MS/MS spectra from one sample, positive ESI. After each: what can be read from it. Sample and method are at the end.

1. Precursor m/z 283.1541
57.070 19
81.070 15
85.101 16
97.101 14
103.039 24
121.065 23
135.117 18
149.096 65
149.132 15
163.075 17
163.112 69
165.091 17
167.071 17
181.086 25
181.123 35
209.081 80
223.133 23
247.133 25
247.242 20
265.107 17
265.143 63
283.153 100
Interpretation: The ion is C15H23O5+. tR 757 s.
Assigned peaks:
- m/z 57.070 C4H9+
- m/z 81.070 C6H9+
- m/z 85.101 C6H13+ (C9H10O5 lost)
- m/z 97.101 C7H13+ (C8H10O5 lost)
- m/z 103.039 C4H7O3+ (C11H16O2 lost)
- m/z 121.065 C8H9O+ (C7H14O4 lost)
- m/z 135.117 C10H15+ (C5H8O5 lost)
- m/z 149.096 C10H13O+ (C5H10O4 lost)
- m/z 149.132 C11H17+ (C4H6O5 lost)
- m/z 163.075 C10H11O2+ (C5H12O3 lost)
- m/z 163.112 C11H15O+ (C4H8O4 lost)
- m/z 165.091 C10H13O2+ (C5H10O3 lost)
- m/z 167.071 C9H11O3+ (C6H12O2 lost)
- m/z 181.086 C10H13O3+ (C5H10O2 lost)
- m/z 181.123 C11H17O2+ (C4H6O3 lost)
- m/z 209.081 C11H13O4+ (C4H10O lost)
- m/z 223.133 C13H19O3+ (C2H4O2 lost)
- m/z 247.133 C15H19O3+ (2 H2O lost)
- m/z 265.143 C15H21O4+ (H2O lost)
- m/z 283.153 precursor

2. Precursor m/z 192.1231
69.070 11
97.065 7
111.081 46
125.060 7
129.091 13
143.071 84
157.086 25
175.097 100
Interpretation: The ion is C8H18NO4+. tR 761 s.
Assigned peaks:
- m/z 69.070 C5H9+ (C3H9NO4 lost)
- m/z 97.065 C6H9O+ (C2H9NO3 lost)
- m/z 111.081 C7H11O+ (CH7NO3 lost)
- m/z 125.060 C7H9O2+ (CH9NO2 lost)
- m/z 129.091 C7H13O2+ (CH5NO2 lost)
- m/z 143.071 C7H11O3+ (CH7NO lost)
- m/z 157.086 C8H13O3+ (H2O + NH3 lost)
- m/z 175.097 C8H15O4+ (NH3 lost)

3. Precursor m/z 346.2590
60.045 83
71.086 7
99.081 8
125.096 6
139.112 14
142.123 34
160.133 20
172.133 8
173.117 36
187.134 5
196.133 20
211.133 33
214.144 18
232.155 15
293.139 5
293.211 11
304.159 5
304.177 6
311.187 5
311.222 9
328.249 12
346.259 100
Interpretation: C18H36NO5+ fits the precursor and fragments; [M+H]+ of C18H35NO5. Structure not assigned. tR 763 s.
Assigned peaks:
- m/z 60.045 C2H6NO+
- m/z 71.086 C5H11+
- m/z 99.081 C6H11O+
- m/z 125.096 C8H13O+
- m/z 139.112 C9H15O+
- m/z 142.123 C8H16NO+
- m/z 160.133 C8H18NO2+ (C10H18O3 lost)
- m/z 172.133 C9H18NO2+ (C9H18O3 lost)
- m/z 173.117 C9H17O3+ (C9H19NO2 lost)
- m/z 214.144 C11H20NO3+ (C7H16O2 lost)
- m/z 232.155 C11H22NO4+ (C7H14O lost)
- m/z 293.211 C18H29O3+ (2 H2O + NH3 lost)
- m/z 311.222 C18H31O4+ (H2O + NH3 lost)
- m/z 328.249 C18H34NO4+ (H2O lost)
- m/z 346.259 precursor

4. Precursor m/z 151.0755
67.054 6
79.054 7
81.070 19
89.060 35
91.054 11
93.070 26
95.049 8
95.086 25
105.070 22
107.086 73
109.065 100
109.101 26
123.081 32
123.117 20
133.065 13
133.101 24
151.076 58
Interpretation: C9H11O2+; most likely C9H10O2 as [M+H]+. No structure assigned. tR 767 s.
Assigned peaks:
- m/z 67.054 C5H7+ (C4H4O2 lost)
- m/z 79.054 C6H7+ (C3H4O2 lost)
- m/z 81.070 C6H9+ (C3H2O2 lost)
- m/z 91.054 C7H7+ (C2H4O2 lost)
- m/z 93.070 C7H9+ (C2H2O2 lost)
- m/z 95.049 C6H7O+ (C3H4O lost)
- m/z 95.086 C7H11+ (C2O2 lost)
- m/z 105.070 C8H9+ (CH2O2 lost)
- m/z 107.086 C8H11+ (CO2 lost)
- m/z 109.065 C7H9O+ (C2H2O lost)
- m/z 123.081 C8H11O+ (CO lost)
- m/z 133.065 C9H9O+ (H2O lost)
- m/z 151.076 precursor

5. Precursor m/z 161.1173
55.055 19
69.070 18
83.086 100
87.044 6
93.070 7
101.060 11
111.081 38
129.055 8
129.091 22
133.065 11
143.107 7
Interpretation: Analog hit: Suberic acid | O=C(O)CCCCCCC(=O)O | [M+H-H2O]+ | delta +4.0313 | +H4. That gives C8H17O3+. The scaffold is a hypothesis. tR 769 s.
Assigned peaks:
- m/z 55.055 C4H7+ (C4H10O3 lost)
- m/z 69.070 C5H9+ (C3H8O3 lost)
- m/z 83.086 C6H11+ (C2H6O3 lost)
- m/z 93.070 C7H9+ (CH8O3 lost)
- m/z 111.081 C7H11O+ (CH6O2 lost)
- m/z 143.107 C8H15O2+ (H2O lost)

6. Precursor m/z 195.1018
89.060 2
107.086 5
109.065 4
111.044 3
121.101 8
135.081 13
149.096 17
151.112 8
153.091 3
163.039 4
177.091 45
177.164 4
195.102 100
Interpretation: The ion is C11H15O3+. tR 771 s.
Assigned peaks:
- m/z 107.086 C8H11+ (C3H4O3 lost)
- m/z 109.065 C7H9O+ (C4H6O2 lost)
- m/z 111.044 C6H7O2+ (C5H8O lost)
- m/z 135.081 C9H11O+ (C2H4O2 lost)
- m/z 149.096 C10H13O+ (CH2O2 lost)
- m/z 151.112 C10H15O+ (CO2 lost)
- m/z 153.091 C9H13O2+ (C2H2O lost)
- m/z 177.091 C11H13O2+ (H2O lost)
- m/z 195.102 precursor

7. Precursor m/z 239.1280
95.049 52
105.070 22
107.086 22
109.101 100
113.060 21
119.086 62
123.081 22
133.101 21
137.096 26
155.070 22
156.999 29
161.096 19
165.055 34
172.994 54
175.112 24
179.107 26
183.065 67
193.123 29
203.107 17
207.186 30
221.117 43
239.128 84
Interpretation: C13H19O4+; most likely C13H18O4 as [M+H]+. No structure assigned. tR 773 s.
Assigned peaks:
- m/z 95.049 C6H7O+ (C7H12O3 lost)
- m/z 105.070 C8H9+ (C5H10O4 lost)
- m/z 107.086 C8H11+ (C5H8O4 lost)
- m/z 109.101 C8H13+ (C5H6O4 lost)
- m/z 113.060 C6H9O2+ (C7H10O2 lost)
- m/z 119.086 C9H11+ (C4H8O4 lost)
- m/z 123.081 C8H11O+ (C5H8O3 lost)
- m/z 133.101 C10H13+ (C3H6O4 lost)
- m/z 137.096 C9H13O+ (C4H6O3 lost)
- m/z 155.070 C8H11O3+ (C5H8O lost)
- m/z 161.096 C11H13O+ (C2H6O3 lost)
- m/z 165.055 C9H9O3+ (C4H10O lost)
- m/z 175.112 C12H15O+ (CH2O2 + H2O lost)
- m/z 179.107 C11H15O2+ (C2H4O2 lost)
- m/z 183.065 C9H11O4+ (C4H8 lost)
- m/z 193.123 C12H17O2+ (CH2O2 lost)
- m/z 203.107 C13H15O2+ (2 H2O lost)
- m/z 221.117 C13H17O3+ (H2O lost)
- m/z 239.128 precursor

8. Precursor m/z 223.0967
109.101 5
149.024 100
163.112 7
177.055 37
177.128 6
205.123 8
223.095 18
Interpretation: The ion is C12H15O4+. tR 776 s.
Assigned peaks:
- m/z 109.101 C8H13+ (C4H2O4 lost)
- m/z 149.024 C8H5O3+ (C4H10O lost)
- m/z 177.055 C10H9O3+ (C2H6O lost)
- m/z 223.095 precursor

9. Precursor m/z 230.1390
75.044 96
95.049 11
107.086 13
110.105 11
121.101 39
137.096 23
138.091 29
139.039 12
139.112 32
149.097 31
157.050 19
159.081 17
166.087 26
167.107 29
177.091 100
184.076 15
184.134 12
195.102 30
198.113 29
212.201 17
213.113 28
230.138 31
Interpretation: The ion is C11H20NO4+. tR 777 s.
Assigned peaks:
- m/z 75.044 C3H7O2+ (C8H13NO2 lost)
- m/z 95.049 C6H7O+ (C5H13NO3 lost)
- m/z 107.086 C8H11+ (C3H9NO4 lost)
- m/z 137.096 C9H13O+ (C2H7NO3 lost)
- m/z 139.112 C9H15O+ (C2H5NO3 lost)
- m/z 149.097 C10H13O+ (CH7NO3 lost)
- m/z 157.050 C7H9O4+ (C4H11N lost)
- m/z 159.081 C11H11O+ (H9NO3 lost)
- m/z 166.087 C9H12NO2+ (C2H8O2 lost)
- m/z 167.107 C10H15O2+ (CH5NO2 lost)
- m/z 177.091 C11H13O2+ (2 H2O + NH3 lost)
- m/z 184.134 C10H18NO2+ (CH2O2 lost)
- m/z 195.102 C11H15O3+ (H2O + NH3 lost)
- m/z 198.113 C10H16NO3+ (CH4O lost)
- m/z 213.113 C11H17O4+ (NH3 lost)
- m/z 230.138 precursor

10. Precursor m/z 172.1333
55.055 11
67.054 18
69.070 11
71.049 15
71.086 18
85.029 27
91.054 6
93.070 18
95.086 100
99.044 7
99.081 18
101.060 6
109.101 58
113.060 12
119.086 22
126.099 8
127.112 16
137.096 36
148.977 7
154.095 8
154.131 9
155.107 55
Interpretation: The ion is C9H18NO2+. tR 778 s.
Assigned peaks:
- m/z 55.055 C4H7+ (C5H11NO2 lost)
- m/z 67.054 C5H7+ (C4H11NO2 lost)
- m/z 69.070 C5H9+ (C4H9NO2 lost)
- m/z 71.049 C4H7O+ (C5H11NO lost)
- m/z 71.086 C5H11+ (C4H7NO2 lost)
- m/z 85.029 C4H5O2+ (C5H13N lost)
- m/z 91.054 C7H7+ (C2H11NO2 lost)
- m/z 93.070 C7H9+ (C2H9NO2 lost)
- m/z 95.086 C7H11+ (C2H7NO2 lost)
- m/z 99.044 C5H7O2+ (C4H11N lost)
- m/z 99.081 C6H11O+ (C3H7NO lost)
- m/z 101.060 C5H9O2+ (C4H9N lost)
- m/z 109.101 C8H13+ (CH5NO2 lost)
- m/z 113.060 C6H9O2+ (C3H9N lost)
- m/z 119.086 C9H11+ (2 H2O + NH3 lost)
- m/z 127.112 C8H15O+ (CH3NO lost)
- m/z 137.096 C9H13O+ (H2O + NH3 lost)
- m/z 155.107 C9H15O2+ (NH3 lost)

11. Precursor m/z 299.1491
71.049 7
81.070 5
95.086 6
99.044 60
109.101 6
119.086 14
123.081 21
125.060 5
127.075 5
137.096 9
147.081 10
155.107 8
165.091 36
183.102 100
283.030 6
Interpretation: C15H23O6+; most likely C15H22O6 as [M+H]+. No structure assigned. tR 779 s.
Assigned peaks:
- m/z 71.049 C4H7O+
- m/z 81.070 C6H9+
- m/z 95.086 C7H11+
- m/z 99.044 C5H7O2+
- m/z 109.101 C8H13+ (C7H10O6 lost)
- m/z 119.086 C9H11+ (C6H12O6 lost)
- m/z 123.081 C8H11O+ (C7H12O5 lost)
- m/z 125.060 C7H9O2+ (C8H14O4 lost)
- m/z 127.075 C7H11O2+ (C8H12O4 lost)
- m/z 137.096 C9H13O+ (C6H10O5 lost)
- m/z 147.081 C10H11O+ (C5H12O5 lost)
- m/z 155.107 C9H15O2+ (C6H8O4 lost)
- m/z 165.091 C10H13O2+ (C5H10O4 lost)
- m/z 183.102 C10H15O3+ (C5H8O3 lost)

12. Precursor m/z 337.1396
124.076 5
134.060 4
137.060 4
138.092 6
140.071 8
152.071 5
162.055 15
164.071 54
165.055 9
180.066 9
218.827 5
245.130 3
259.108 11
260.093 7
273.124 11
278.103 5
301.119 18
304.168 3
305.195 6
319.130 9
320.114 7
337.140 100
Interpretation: Best ion formula, uncertain: C16H21N2O6+. tR 782 s.
Assigned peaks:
- m/z 124.076 C7H10NO+
- m/z 134.060 C8H8NO+
- m/z 137.060 C8H9O2+
- m/z 138.092 C8H12NO+ (C8H9NO5 lost)
- m/z 140.071 C7H10NO2+ (C9H11NO4 lost)
- m/z 152.071 C8H10NO2+ (C8H11NO4 lost)
- m/z 162.055 C9H8NO2+ (C7H13NO4 lost)
- m/z 164.071 C9H10NO2+ (C7H11NO4 lost)
- m/z 165.055 C9H9O3+ (C7H12N2O3 lost)
- m/z 180.066 C9H10NO3+ (C7H11NO3 lost)
- m/z 245.130 C14H17N2O2+ (C2H4O4 lost)
- m/z 259.108 C14H15N2O3+ (C2H6O3 lost)
- m/z 260.093 C14H14NO4+ (C2H7NO2 lost)
- m/z 273.124 C15H17N2O3+ (CH2O2 + H2O lost)
- m/z 278.103 C14H16NO5+ (C2H5NO lost)
- m/z 301.119 C16H17N2O4+ (2 H2O lost)
- m/z 319.130 C16H19N2O5+ (H2O lost)
- m/z 320.114 C16H18NO6+ (NH3 lost)
- m/z 337.140 precursor

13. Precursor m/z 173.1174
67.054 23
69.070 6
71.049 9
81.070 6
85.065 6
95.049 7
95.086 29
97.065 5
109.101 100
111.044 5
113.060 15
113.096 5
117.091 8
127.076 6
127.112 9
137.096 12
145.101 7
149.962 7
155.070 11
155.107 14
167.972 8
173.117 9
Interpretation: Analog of FA 9:2; mass difference +18.0106, +H2O. That gives C9H17O3+. The scaffold is a hypothesis. tR 783 s.
Assigned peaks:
- m/z 67.054 C5H7+ (C4H10O3 lost)
- m/z 69.070 C5H9+ (C4H8O3 lost)
- m/z 71.049 C4H7O+ (C5H10O2 lost)
- m/z 81.070 C6H9+ (C3H8O3 lost)
- m/z 85.065 C5H9O+ (C4H8O2 lost)
- m/z 95.049 C6H7O+ (C3H10O2 lost)
- m/z 95.086 C7H11+ (C2H6O3 lost)
- m/z 97.065 C6H9O+ (C3H8O2 lost)
- m/z 109.101 C8H13+ (CH2O2 + H2O lost)
- m/z 113.060 C6H9O2+ (C3H8O lost)
- m/z 113.096 C7H13O+ (C2H4O2 lost)
- m/z 117.091 C6H13O2+ (C3H4O lost)
- m/z 127.076 C7H11O2+ (C2H6O lost)
- m/z 127.112 C8H15O+ (CH2O2 lost)
- m/z 137.096 C9H13O+ (2 H2O lost)
- m/z 155.107 C9H15O2+ (H2O lost)
- m/z 173.117 precursor

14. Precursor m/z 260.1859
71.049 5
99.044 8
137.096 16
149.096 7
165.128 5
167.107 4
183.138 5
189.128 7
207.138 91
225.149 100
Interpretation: C13H26NO4+; most likely C13H22O4 as [M+NH4]+. No structure assigned. tR 784 s.
Assigned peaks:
- m/z 71.049 C4H7O+ (C9H19NO3 lost)
- m/z 99.044 C5H7O2+ (C8H19NO2 lost)
- m/z 137.096 C9H13O+ (C4H13NO3 lost)
- m/z 149.096 C10H13O+ (C3H13NO3 lost)
- m/z 165.128 C11H17O+ (C2H9NO3 lost)
- m/z 167.107 C10H15O2+ (C3H11NO2 lost)
- m/z 183.138 C11H19O2+ (C2H7NO2 lost)
- m/z 189.128 C13H17O+ (H9NO3 lost)
- m/z 207.138 C13H19O2+ (2 H2O + NH3 lost)
- m/z 225.149 C13H21O3+ (H2O + NH3 lost)

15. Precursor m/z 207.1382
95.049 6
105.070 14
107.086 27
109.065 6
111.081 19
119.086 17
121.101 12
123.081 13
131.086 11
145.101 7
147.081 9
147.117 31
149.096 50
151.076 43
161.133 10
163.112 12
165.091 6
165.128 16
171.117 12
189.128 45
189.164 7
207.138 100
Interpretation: The ion is C13H19O2+. Co-elutes with scan 14, which gives this ion as a fragment: possibly formed in the source. tR 785 s.
Assigned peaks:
- m/z 95.049 C6H7O+ (C7H12O lost)
- m/z 105.070 C8H9+ (C5H10O2 lost)
- m/z 107.086 C8H11+ (C5H8O2 lost)
- m/z 109.065 C7H9O+ (C6H10O lost)
- m/z 111.081 C7H11O+ (C6H8O lost)
- m/z 119.086 C9H11+ (C4H8O2 lost)
- m/z 123.081 C8H11O+ (C5H8O lost)
- m/z 131.086 C10H11+ (C3H8O2 lost)
- m/z 145.101 C11H13+ (C2H6O2 lost)
- m/z 147.081 C10H11O+ (C3H8O lost)
- m/z 147.117 C11H15+ (C2H4O2 lost)
- m/z 149.096 C10H13O+ (C3H6O lost)
- m/z 151.076 C9H11O2+ (C4H8 lost)
- m/z 161.133 C12H17+ (CH2O2 lost)
- m/z 163.112 C11H15O+ (C2H4O lost)
- m/z 165.091 C10H13O2+ (C3H6 lost)
- m/z 165.128 C11H17O+ (C2H2O lost)
- m/z 171.117 C13H15+ (2 H2O lost)
- m/z 189.128 C13H17O+ (H2O lost)
- m/z 207.138 precursor

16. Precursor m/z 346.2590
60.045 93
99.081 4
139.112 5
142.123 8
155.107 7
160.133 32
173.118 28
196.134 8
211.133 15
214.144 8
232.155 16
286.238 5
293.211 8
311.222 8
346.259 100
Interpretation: Best formula C18H35NO5 as [M+H]+; not identified further. tR 785 s.
Assigned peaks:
- m/z 60.045 C2H6NO+
- m/z 99.081 C6H11O+
- m/z 139.112 C9H15O+
- m/z 142.123 C8H16NO+
- m/z 155.107 C9H15O2+ (C9H21NO3 lost)
- m/z 160.133 C8H18NO2+ (C10H18O3 lost)
- m/z 173.118 C9H17O3+ (C9H19NO2 lost)
- m/z 214.144 C11H20NO3+ (C7H16O2 lost)
- m/z 232.155 C11H22NO4+ (C7H14O lost)
- m/z 286.238 C16H32NO3+ (C2H4O2 lost)
- m/z 293.211 C18H29O3+ (2 H2O + NH3 lost)
- m/z 311.222 C18H31O4+ (H2O + NH3 lost)
- m/z 346.259 precursor

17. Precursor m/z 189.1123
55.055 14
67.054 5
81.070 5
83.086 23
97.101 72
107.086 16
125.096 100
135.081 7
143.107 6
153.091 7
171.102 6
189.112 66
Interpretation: The ion is C9H17O4+. Class: Fatty Acyls. tR 786 s.
Assigned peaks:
- m/z 55.055 C4H7+ (C5H10O4 lost)
- m/z 67.054 C5H7+ (C4H10O4 lost)
- m/z 81.070 C6H9+ (C3H8O4 lost)
- m/z 83.086 C6H11+ (C3H6O4 lost)
- m/z 97.101 C7H13+ (C2H4O4 lost)
- m/z 107.086 C8H11+ (CH6O4 lost)
- m/z 125.096 C8H13O+ (CH2O2 + H2O lost)
- m/z 135.081 C9H11O+ (3 H2O lost)
- m/z 143.107 C8H15O2+ (CH2O2 lost)
- m/z 153.091 C9H13O2+ (2 H2O lost)
- m/z 171.102 C9H15O3+ (H2O lost)
- m/z 189.112 precursor

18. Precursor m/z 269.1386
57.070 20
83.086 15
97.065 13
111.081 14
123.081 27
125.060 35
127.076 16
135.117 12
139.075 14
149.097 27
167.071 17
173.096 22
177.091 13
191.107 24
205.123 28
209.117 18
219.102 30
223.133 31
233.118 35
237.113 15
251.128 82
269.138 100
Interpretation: The ion is C14H21O5+. tR 791 s.
Assigned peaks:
- m/z 57.070 C4H9+
- m/z 83.086 C6H11+ (C8H10O5 lost)
- m/z 97.065 C6H9O+ (C8H12O4 lost)
- m/z 111.081 C7H11O+ (C7H10O4 lost)
- m/z 123.081 C8H11O+ (C6H10O4 lost)
- m/z 125.060 C7H9O2+ (C7H12O3 lost)
- m/z 127.076 C7H11O2+ (C7H10O3 lost)
- m/z 135.117 C10H15+ (C4H6O5 lost)
- m/z 139.075 C8H11O2+ (C6H10O3 lost)
- m/z 149.097 C10H13O+ (C4H8O4 lost)
- m/z 167.071 C9H11O3+ (C5H10O2 lost)
- m/z 173.096 C12H13O+ (C2H8O4 lost)
- m/z 177.091 C11H13O2+ (C3H8O3 lost)
- m/z 191.107 C12H15O2+ (C2H6O3 lost)
- m/z 205.123 C13H17O2+ (CH2O2 + H2O lost)
- m/z 209.117 C12H17O3+ (C2H4O2 lost)
- m/z 219.102 C13H15O3+ (CH6O2 lost)
- m/z 223.133 C13H19O3+ (CH2O2 lost)
- m/z 233.118 C14H17O3+ (2 H2O lost)
- m/z 237.113 C13H17O4+ (CH4O lost)
- m/z 251.128 C14H19O4+ (H2O lost)
- m/z 269.138 precursor

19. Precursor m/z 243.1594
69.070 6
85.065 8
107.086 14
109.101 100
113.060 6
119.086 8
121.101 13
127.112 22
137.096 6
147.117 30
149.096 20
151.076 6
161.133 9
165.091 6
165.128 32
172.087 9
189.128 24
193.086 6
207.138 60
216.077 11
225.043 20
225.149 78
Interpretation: C13H23O4+; most likely C13H22O4 as [M+H]+. No structure assigned. tR 791 s.
Assigned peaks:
- m/z 69.070 C5H9+ (C8H14O4 lost)
- m/z 85.065 C5H9O+ (C8H14O3 lost)
- m/z 107.086 C8H11+ (C5H12O4 lost)
- m/z 109.101 C8H13+ (C5H10O4 lost)
- m/z 113.060 C6H9O2+ (C7H14O2 lost)
- m/z 119.086 C9H11+ (C4H12O4 lost)
- m/z 127.112 C8H15O+ (C5H8O3 lost)
- m/z 137.096 C9H13O+ (C4H10O3 lost)
- m/z 147.117 C11H15+ (C2H8O4 lost)
- m/z 149.096 C10H13O+ (C3H10O3 lost)
- m/z 161.133 C12H17+ (CH6O4 lost)
- m/z 165.091 C10H13O2+ (C3H10O2 lost)
- m/z 165.128 C11H17O+ (C2H6O3 lost)
- m/z 189.128 C13H17O+ (3 H2O lost)
- m/z 207.138 C13H19O2+ (2 H2O lost)
- m/z 225.149 C13H21O3+ (H2O lost)

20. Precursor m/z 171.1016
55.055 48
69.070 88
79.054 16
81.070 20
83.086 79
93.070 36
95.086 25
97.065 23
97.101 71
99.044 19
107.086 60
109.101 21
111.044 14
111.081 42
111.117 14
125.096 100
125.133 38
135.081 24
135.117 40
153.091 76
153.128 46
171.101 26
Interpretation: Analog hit: FA 13:1;O2 | [M+H-H2O]+ | delta -56.0626 | -C4H8. Ion formula C9H15O3+. Treat the relationship as a lead only. tR 793 s.
Assigned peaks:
- m/z 55.055 C4H7+ (C5H8O3 lost)
- m/z 69.070 C5H9+ (C4H6O3 lost)
- m/z 79.054 C6H7+ (C3H8O3 lost)
- m/z 81.070 C6H9+ (C3H6O3 lost)
- m/z 83.086 C6H11+ (C3H4O3 lost)
- m/z 93.070 C7H9+ (C2H6O3 lost)
- m/z 95.086 C7H11+ (C2H4O3 lost)
- m/z 97.065 C6H9O+ (C3H6O2 lost)
- m/z 97.101 C7H13+ (C2H2O3 lost)
- m/z 107.086 C8H11+ (CH2O2 + H2O lost)
- m/z 109.101 C8H13+ (CH2O3 lost)
- m/z 111.081 C7H11O+ (C2H4O2 lost)
- m/z 125.096 C8H13O+ (CH2O2 lost)
- m/z 171.101 precursor

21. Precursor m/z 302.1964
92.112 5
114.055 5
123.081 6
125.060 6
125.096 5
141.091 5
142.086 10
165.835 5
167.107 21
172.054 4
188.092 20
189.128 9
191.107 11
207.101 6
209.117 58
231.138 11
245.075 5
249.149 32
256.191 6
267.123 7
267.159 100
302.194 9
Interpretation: C15H28NO5+; most likely C15H24O5 as [M+NH4]+. No structure assigned. tR 794 s.
Assigned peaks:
- m/z 123.081 C8H11O+ (C7H17NO4 lost)
- m/z 125.060 C7H9O2+ (C8H19NO3 lost)
- m/z 125.096 C8H13O+ (C7H15NO4 lost)
- m/z 141.091 C8H13O2+ (C7H15NO3 lost)
- m/z 167.107 C10H15O2+ (C5H13NO3 lost)
- m/z 188.092 C8H14NO4+ (C7H14O lost)
- m/z 189.128 C13H17O+ (C2H11NO4 lost)
- m/z 191.107 C12H15O2+ (C3H13NO3 lost)
- m/z 207.101 C12H15O3+ (C3H13NO2 lost)
- m/z 209.117 C12H17O3+ (C3H11NO2 lost)
- m/z 231.138 C15H19O2+ (H9NO3 lost)
- m/z 249.149 C15H21O3+ (2 H2O + NH3 lost)
- m/z 256.191 C14H26NO3+ (CH2O2 lost)
- m/z 267.159 C15H23O4+ (H2O + NH3 lost)
- m/z 302.194 precursor

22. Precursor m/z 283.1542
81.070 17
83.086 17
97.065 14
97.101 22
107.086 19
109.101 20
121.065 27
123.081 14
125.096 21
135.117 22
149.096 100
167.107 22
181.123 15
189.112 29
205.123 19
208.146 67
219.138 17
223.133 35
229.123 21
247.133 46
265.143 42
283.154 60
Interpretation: The ion is C15H23O5+. tR 800 s.
Assigned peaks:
- m/z 81.070 C6H9+
- m/z 83.086 C6H11+
- m/z 97.065 C6H9O+ (C9H14O4 lost)
- m/z 97.101 C7H13+ (C8H10O5 lost)
- m/z 107.086 C8H11+ (C7H12O5 lost)
- m/z 109.101 C8H13+ (C7H10O5 lost)
- m/z 121.065 C8H9O+ (C7H14O4 lost)
- m/z 123.081 C8H11O+ (C7H12O4 lost)
- m/z 125.096 C8H13O+ (C7H10O4 lost)
- m/z 135.117 C10H15+ (C5H8O5 lost)
- m/z 149.096 C10H13O+ (C5H10O4 lost)
- m/z 167.107 C10H15O2+ (C5H8O3 lost)
- m/z 181.123 C11H17O2+ (C4H6O3 lost)
- m/z 189.112 C9H17O4+ (C6H6O lost)
- m/z 205.123 C13H17O2+ (C2H6O3 lost)
- m/z 208.146 C13H20O2+•
- m/z 219.138 C14H19O2+ (CH2O2 + H2O lost)
- m/z 223.133 C13H19O3+ (C2H4O2 lost)
- m/z 229.123 C15H17O2+ (3 H2O lost)
- m/z 247.133 C15H19O3+ (2 H2O lost)
- m/z 265.143 C15H21O4+ (H2O lost)
- m/z 283.154 precursor

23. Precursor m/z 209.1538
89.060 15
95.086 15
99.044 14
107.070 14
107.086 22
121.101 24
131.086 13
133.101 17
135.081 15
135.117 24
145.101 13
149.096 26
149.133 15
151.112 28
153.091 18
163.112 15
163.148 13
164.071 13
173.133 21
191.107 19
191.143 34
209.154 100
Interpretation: The ion is C13H21O2+. tR 801 s.
Assigned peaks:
- m/z 95.086 C7H11+ (C6H10O2 lost)
- m/z 99.044 C5H7O2+ (C8H14 lost)
- m/z 107.086 C8H11+ (C5H10O2 lost)
- m/z 131.086 C10H11+ (C3H10O2 lost)
- m/z 133.101 C10H13+ (C3H8O2 lost)
- m/z 135.081 C9H11O+ (C4H10O lost)
- m/z 135.117 C10H15+ (C3H6O2 lost)
- m/z 145.101 C11H13+ (C2H8O2 lost)
- m/z 149.096 C10H13O+ (C3H8O lost)
- m/z 149.133 C11H17+ (C2H4O2 lost)
- m/z 151.112 C10H15O+ (C3H6O lost)
- m/z 153.091 C9H13O2+ (C4H8 lost)
- m/z 163.112 C11H15O+ (C2H6O lost)
- m/z 163.148 C12H19+ (CH2O2 lost)
- m/z 173.133 C13H17+ (2 H2O lost)
- m/z 191.143 C13H19O+ (H2O lost)
- m/z 209.154 precursor

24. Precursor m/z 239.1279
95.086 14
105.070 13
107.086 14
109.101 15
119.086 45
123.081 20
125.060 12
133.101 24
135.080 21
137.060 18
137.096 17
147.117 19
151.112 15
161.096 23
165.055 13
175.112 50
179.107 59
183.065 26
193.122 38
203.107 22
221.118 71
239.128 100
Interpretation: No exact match. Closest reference: Methyl jasmonate, CCC=CCC1C(=O)CCC1CC(=O)OC ([M+H]+ 225.1485), shifted by +13.9793 (+O -H2). That gives C13H18O4 ([M+H]+). The link is tentative. tR 804 s.
Assigned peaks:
- m/z 95.086 C7H11+ (C6H8O4 lost)
- m/z 105.070 C8H9+ (C5H10O4 lost)
- m/z 107.086 C8H11+ (C5H8O4 lost)
- m/z 109.101 C8H13+ (C5H6O4 lost)
- m/z 119.086 C9H11+ (C4H8O4 lost)
- m/z 123.081 C8H11O+ (C5H8O3 lost)
- m/z 125.060 C7H9O2+ (C6H10O2 lost)
- m/z 133.101 C10H13+ (C3H6O4 lost)
- m/z 135.080 C9H11O+ (C4H8O3 lost)
- m/z 137.060 C8H9O2+ (C5H10O2 lost)
- m/z 137.096 C9H13O+ (C4H6O3 lost)
- m/z 147.117 C11H15+ (C2H4O4 lost)
- m/z 151.112 C10H15O+ (C3H4O3 lost)
- m/z 161.096 C11H13O+ (C2H6O3 lost)
- m/z 165.055 C9H9O3+ (C4H10O lost)
- m/z 175.112 C12H15O+ (CH2O2 + H2O lost)
- m/z 179.107 C11H15O2+ (C2H4O2 lost)
- m/z 183.065 C9H11O4+ (C4H8 lost)
- m/z 193.122 C12H17O2+ (CH2O2 lost)
- m/z 203.107 C13H15O2+ (2 H2O lost)
- m/z 221.118 C13H17O3+ (H2O lost)
- m/z 239.128 precursor

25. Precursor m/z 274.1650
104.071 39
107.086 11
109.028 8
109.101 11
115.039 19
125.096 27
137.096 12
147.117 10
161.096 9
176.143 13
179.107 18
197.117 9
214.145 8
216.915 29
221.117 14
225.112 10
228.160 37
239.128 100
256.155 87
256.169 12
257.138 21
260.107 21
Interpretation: The ion is C13H24NO5+. tR 807 s.
Assigned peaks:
- m/z 107.086 C8H11+ (C5H13NO5 lost)
- m/z 109.028 C6H5O2+ (C7H19NO3 lost)
- m/z 109.101 C8H13+ (C5H11NO5 lost)
- m/z 115.039 C5H7O3+ (C8H17NO2 lost)
- m/z 125.096 C8H13O+ (C5H11NO4 lost)
- m/z 137.096 C9H13O+ (C4H11NO4 lost)
- m/z 147.117 C11H15+ (C2H9NO5 lost)
- m/z 161.096 C11H13O+ (C2H11NO4 lost)
- m/z 176.143 C12H18N+ (CH6O5 lost)
- m/z 179.107 C11H15O2+ (C2H9NO3 lost)
- m/z 197.117 C11H17O3+ (C2H7NO2 lost)
- m/z 214.145 C11H20NO3+ (C2H4O2 lost)
- m/z 221.117 C13H17O3+ (2 H2O + NH3 lost)
- m/z 225.112 C12H17O4+ (CH7NO lost)
- m/z 228.160 C12H22NO3+ (CH2O2 lost)
- m/z 239.128 C13H19O4+ (H2O + NH3 lost)
- m/z 256.155 C13H22NO4+ (H2O lost)
- m/z 257.138 C13H21O5+ (NH3 lost)

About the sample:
Listed for the study as a whole: Synechococcus, environmental samples
Acquired on: Q Exactive HF
Preparation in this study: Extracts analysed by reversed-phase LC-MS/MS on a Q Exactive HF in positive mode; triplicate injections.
Material: algae extract
Method: positive mode LC-MS/MS, Q Exactive HF
Title: DOM Interlab-LCMS 2021 - Lab24
Tags: InterLab Study, DOM
